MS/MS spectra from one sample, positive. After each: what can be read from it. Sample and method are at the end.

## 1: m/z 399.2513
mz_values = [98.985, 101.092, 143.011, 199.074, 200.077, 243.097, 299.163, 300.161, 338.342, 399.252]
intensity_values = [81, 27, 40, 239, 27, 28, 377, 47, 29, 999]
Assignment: Main product ions: 299.163 C12H28O6P+, 243.097 C8H20O6P+, 143.011 C2H8O5P+, 98.985 H4O4P+. Putatively Tri(butoxyethyl)phosphate (C18H39O7P, [M+H]+): CCCCOCCOP(=O)(OCCOCCCC)OCCOCCCC Could also be CCCCOC(C)OP(=O)(OC(C)OCCCC)OC(C)OCCCC. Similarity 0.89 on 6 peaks. Elutes at 17.7 min.

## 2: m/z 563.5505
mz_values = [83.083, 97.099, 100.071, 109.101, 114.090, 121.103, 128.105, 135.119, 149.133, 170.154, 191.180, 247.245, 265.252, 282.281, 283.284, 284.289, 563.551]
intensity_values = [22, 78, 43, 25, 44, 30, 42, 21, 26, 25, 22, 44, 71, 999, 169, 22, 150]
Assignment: Ion formula C36H71N2O2+; adduct and structure open. Class: Fatty Acyls. Confidence 0.98. Elutes at 19.3 min.

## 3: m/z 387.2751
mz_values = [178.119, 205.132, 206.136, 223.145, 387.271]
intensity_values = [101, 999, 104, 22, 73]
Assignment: Ion formula C20H36N4NaO2+; adduct and structure open. Confidence 0.98. Elutes at 14.9 min.

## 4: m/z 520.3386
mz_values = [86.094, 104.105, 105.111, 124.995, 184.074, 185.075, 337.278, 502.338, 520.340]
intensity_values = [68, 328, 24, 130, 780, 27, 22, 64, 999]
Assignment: LPC 18:2, C26H50NO7P, [M+H]+ (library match). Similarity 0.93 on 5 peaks. Elutes at 17.5 min.

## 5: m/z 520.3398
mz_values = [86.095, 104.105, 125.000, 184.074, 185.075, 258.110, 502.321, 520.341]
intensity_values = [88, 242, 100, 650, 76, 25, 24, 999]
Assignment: C26H50NO7P, seen as [M+H]+: LPC 18:2. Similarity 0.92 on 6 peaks. Elutes at 17.6 min.

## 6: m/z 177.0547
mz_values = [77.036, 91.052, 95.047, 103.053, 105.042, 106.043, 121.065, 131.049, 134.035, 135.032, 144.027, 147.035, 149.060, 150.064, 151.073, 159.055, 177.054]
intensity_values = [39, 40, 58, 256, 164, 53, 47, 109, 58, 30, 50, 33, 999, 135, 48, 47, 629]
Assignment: C10H9O3+; most likely C10H8O3 as [M+H]+. No structure assigned. Confidence 0.91. Elutes at 14.1 min.

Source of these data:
Listed for the study as a whole: Eurotium cristatum, Cladosporium tenuissimum, Penicillium sp., Penicillium oxalicum
Treatment: EGCG bioconversion by fungus
Medium: potato dextrose agar
Project: 15 fungal isolates bioconversion EGCG
Tags: flavan-3-ol B-ring fission analogues, Fuzhuan brick tea, dark teas, solid-state fermentation system, fungi, inclusion complexation
